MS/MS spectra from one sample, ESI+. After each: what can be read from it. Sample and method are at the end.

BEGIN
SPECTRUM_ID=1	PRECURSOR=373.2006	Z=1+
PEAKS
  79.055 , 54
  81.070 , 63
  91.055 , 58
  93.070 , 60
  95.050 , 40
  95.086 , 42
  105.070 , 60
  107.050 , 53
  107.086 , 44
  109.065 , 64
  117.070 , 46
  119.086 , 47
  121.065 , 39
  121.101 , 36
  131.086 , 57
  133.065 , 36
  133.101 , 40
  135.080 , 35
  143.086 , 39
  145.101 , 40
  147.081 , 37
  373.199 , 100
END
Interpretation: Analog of Canrenoic acid (CC12CCC(=O)C=C1C=CC1C2CCC2(C)C1CCC2(O)CCC(=O)O); mass difference +13.9793, +O -H2. (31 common, 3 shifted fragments) Ion C22H29O5+, neutral C22H28O5. The link is tentative. Eluted at 9.6 min.
Peak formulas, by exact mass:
- m/z 79.055 C6H7+
- m/z 81.070 C6H9+
- m/z 91.055 C7H7+
- m/z 93.070 C7H9+
- m/z 95.050 C6H7O+
- m/z 95.086 C7H11+
- m/z 105.070 C8H9+
- m/z 107.050 C7H7O+
- m/z 107.086 C8H11+
- m/z 109.065 C7H9O+
- m/z 117.070 C9H9+
- m/z 119.086 C9H11+
- m/z 121.065 C8H9O+
- m/z 121.101 C9H13+
- m/z 131.086 C10H11+
- m/z 133.065 C9H9O+
- m/z 133.101 C10H13+
- m/z 135.080 C9H11O+
- m/z 143.086 C11H11+
- m/z 145.101 C11H13+
- m/z 147.081 C10H11O+
- m/z 373.199 precursor

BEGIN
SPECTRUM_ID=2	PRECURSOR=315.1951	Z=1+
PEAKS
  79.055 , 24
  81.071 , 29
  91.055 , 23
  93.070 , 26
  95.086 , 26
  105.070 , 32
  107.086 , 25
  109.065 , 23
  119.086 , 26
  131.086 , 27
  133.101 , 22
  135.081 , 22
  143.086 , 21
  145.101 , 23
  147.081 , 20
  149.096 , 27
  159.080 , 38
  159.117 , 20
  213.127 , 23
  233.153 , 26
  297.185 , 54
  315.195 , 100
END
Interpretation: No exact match. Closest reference: 9-hydroxy-1,4a-dimethyl-7-propan-2-yl-2,3,4,9,10,10a-hexahydrophenanthrene-1-carboxylic acid, CC(C)c1ccc2c(c1)C(O)CC1C(C)(C(=O)O)CCCC21C ([M+H]+ 317.2111), shifted by -2.0157 (-H2). 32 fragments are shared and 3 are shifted. That gives C20H26O3 ([M+H]+). Treat the relationship as a lead only. Eluted at 9.7 min.
Peak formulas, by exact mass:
- m/z 79.055 C6H7+
- m/z 81.071 C6H9+
- m/z 91.055 C7H7+
- m/z 93.070 C7H9+
- m/z 95.086 C7H11+
- m/z 105.070 C8H9+
- m/z 107.086 C8H11+
- m/z 119.086 C9H11+
- m/z 131.086 C10H11+
- m/z 133.101 C10H13+
- m/z 135.081 C9H11O+
- m/z 143.086 C11H11+
- m/z 145.101 C11H13+
- m/z 147.081 C10H11O+
- m/z 149.096 C10H13O+
- m/z 159.080 C11H11O+
- m/z 159.117 C12H15+
- m/z 213.127 C15H17O+
- m/z 315.195 precursor

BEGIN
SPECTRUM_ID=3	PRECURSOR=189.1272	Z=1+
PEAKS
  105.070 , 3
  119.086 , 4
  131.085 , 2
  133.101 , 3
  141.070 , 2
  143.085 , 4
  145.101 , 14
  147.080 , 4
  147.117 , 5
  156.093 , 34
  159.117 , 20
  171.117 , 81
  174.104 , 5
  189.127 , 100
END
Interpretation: Composition C13H17O+; not identified further. Confidence 1.00. Eluted at 9.7 min.
Peak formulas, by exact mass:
- m/z 119.086 C9H11+
- m/z 143.085 C11H11+
- m/z 145.101 C11H13+
- m/z 147.080 C10H11O+
- m/z 147.117 C11H15+
- m/z 156.093 C12H12+•
- m/z 159.117 C12H15+
- m/z 171.117 C13H15+
- m/z 189.127 precursor

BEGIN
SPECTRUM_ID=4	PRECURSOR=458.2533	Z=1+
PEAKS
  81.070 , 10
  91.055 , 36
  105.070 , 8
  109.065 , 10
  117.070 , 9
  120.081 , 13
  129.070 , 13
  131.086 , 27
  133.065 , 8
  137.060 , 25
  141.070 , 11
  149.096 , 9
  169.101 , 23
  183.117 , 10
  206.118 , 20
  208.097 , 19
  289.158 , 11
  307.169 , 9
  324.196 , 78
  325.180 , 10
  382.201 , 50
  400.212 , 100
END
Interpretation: Composition C26H36NO6+; not identified further. Confidence 0.93. Eluted at 9.7 min.
Peak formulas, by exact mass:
- m/z 81.070 C6H9+
- m/z 91.055 C7H7+
- m/z 105.070 C8H9+
- m/z 109.065 C7H9O+
- m/z 117.070 C9H9+
- m/z 120.081 C8H10N+
- m/z 129.070 C10H9+
- m/z 131.086 C10H11+
- m/z 133.065 C9H9O+
- m/z 137.060 C8H9O2+
- m/z 141.070 C11H9+
- m/z 149.096 C10H13O+
- m/z 169.101 C13H13+
- m/z 183.117 C14H15+
- m/z 206.118 C12H16NO2+
- m/z 208.097 C11H14NO3+
- m/z 307.169 C21H23O2+
- m/z 324.196 C21H26NO2+
- m/z 325.180 C21H25O3+
- m/z 382.201 C23H28NO4+
- m/z 400.212 C23H30NO5+

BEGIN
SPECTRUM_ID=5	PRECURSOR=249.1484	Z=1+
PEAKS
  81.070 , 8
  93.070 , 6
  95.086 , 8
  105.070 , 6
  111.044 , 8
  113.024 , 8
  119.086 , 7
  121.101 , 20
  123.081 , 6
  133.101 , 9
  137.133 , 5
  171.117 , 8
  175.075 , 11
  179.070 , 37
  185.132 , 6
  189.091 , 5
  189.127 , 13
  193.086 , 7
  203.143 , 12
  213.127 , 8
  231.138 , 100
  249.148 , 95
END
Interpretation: C15H21O3+; most likely C15H20O3 as [M+H]+. No structure assigned. Confidence 0.77. Eluted at 9.7 min.
Peak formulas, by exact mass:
- m/z 81.070 C6H9+
- m/z 93.070 C7H9+
- m/z 95.086 C7H11+
- m/z 105.070 C8H9+
- m/z 111.044 C6H7O2+
- m/z 113.024 C5H5O3+
- m/z 119.086 C9H11+
- m/z 121.101 C9H13+
- m/z 123.081 C8H11O+
- m/z 133.101 C10H13+
- m/z 137.133 C10H17+
- m/z 171.117 C13H15+
- m/z 175.075 C11H11O2+
- m/z 179.070 C10H11O3+
- m/z 185.132 C14H17+
- m/z 189.091 C12H13O2+
- m/z 189.127 C13H17O+
- m/z 193.086 C11H13O3+
- m/z 203.143 C14H19O+
- m/z 213.127 C15H17O+
- m/z 231.138 C15H19O2+
- m/z 249.148 precursor

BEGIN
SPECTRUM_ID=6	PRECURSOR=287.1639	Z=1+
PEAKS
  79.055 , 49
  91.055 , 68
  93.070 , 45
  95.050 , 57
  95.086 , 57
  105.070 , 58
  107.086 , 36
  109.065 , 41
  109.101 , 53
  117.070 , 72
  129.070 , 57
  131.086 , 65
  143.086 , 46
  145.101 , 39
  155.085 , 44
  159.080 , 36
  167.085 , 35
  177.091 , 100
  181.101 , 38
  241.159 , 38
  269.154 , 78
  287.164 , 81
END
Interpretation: Composition C18H23O3+; not identified further. Confidence 1.00. Eluted at 9.7 min.
Peak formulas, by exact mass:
- m/z 79.055 C6H7+
- m/z 91.055 C7H7+
- m/z 93.070 C7H9+
- m/z 95.050 C6H7O+
- m/z 95.086 C7H11+
- m/z 105.070 C8H9+
- m/z 107.086 C8H11+
- m/z 109.065 C7H9O+
- m/z 109.101 C8H13+
- m/z 117.070 C9H9+
- m/z 129.070 C10H9+
- m/z 131.086 C10H11+
- m/z 143.086 C11H11+
- m/z 145.101 C11H13+
- m/z 155.085 C12H11+
- m/z 159.080 C11H11O+
- m/z 167.085 C13H11+
- m/z 177.091 C11H13O2+
- m/z 181.101 C14H13+
- m/z 241.159 C17H21O+
- m/z 269.154 C18H21O2+
- m/z 287.164 precursor

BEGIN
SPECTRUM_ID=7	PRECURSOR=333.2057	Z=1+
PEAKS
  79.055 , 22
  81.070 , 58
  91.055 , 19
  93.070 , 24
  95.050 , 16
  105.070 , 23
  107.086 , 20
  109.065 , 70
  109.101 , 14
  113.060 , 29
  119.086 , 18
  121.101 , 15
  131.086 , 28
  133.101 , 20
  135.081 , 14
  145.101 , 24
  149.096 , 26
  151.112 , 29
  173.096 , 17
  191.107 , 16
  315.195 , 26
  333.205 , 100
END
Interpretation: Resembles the [M+H-H2O]+ spectrum of FA 18:4+1O (CCC=CCC1C(=O)C=CC1CCCCCCCC(=O)O, m/z 275.2006); the precursor differs by +C2H2O2. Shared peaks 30, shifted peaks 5. Ion formula C20H29O4+. Treat the relationship as a lead only. Eluted at 9.7 min.
Peak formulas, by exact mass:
- m/z 79.055 C6H7+
- m/z 81.070 C6H9+
- m/z 91.055 C7H7+
- m/z 93.070 C7H9+
- m/z 95.050 C6H7O+
- m/z 105.070 C8H9+
- m/z 107.086 C8H11+
- m/z 109.065 C7H9O+
- m/z 109.101 C8H13+
- m/z 119.086 C9H11+
- m/z 121.101 C9H13+
- m/z 131.086 C10H11+
- m/z 133.101 C10H13+
- m/z 135.081 C9H11O+
- m/z 145.101 C11H13+
- m/z 149.096 C10H13O+
- m/z 151.112 C10H15O+
- m/z 173.096 C12H13O+
- m/z 191.107 C12H15O2+
- m/z 315.195 C20H27O3+
- m/z 333.205 precursor

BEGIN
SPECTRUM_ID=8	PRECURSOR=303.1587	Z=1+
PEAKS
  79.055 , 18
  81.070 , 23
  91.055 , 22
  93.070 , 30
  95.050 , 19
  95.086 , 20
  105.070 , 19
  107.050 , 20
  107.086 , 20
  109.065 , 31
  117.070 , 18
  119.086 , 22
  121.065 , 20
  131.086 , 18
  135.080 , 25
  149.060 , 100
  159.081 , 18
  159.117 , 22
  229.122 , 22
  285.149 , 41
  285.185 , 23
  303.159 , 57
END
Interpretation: Composition C18H23O4+; not identified further. Confidence 1.00. Eluted at 9.7 min.
Peak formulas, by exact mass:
- m/z 79.055 C6H7+
- m/z 81.070 C6H9+
- m/z 91.055 C7H7+
- m/z 93.070 C7H9+
- m/z 95.050 C6H7O+
- m/z 95.086 C7H11+
- m/z 105.070 C8H9+
- m/z 107.050 C7H7O+
- m/z 107.086 C8H11+
- m/z 109.065 C7H9O+
- m/z 117.070 C9H9+
- m/z 119.086 C9H11+
- m/z 121.065 C8H9O+
- m/z 131.086 C10H11+
- m/z 135.080 C9H11O+
- m/z 149.060 C9H9O2+
- m/z 159.081 C11H11O+
- m/z 159.117 C12H15+
- m/z 229.122 C15H17O2+
- m/z 285.149 C18H21O3+
- m/z 303.159 precursor

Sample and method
Source given for the study: environmental samples
Acquired on: Q Exactive
Method: positive mode
Extract: PPL solid-phase extraction
Material: seawater dissolved organic matter
Data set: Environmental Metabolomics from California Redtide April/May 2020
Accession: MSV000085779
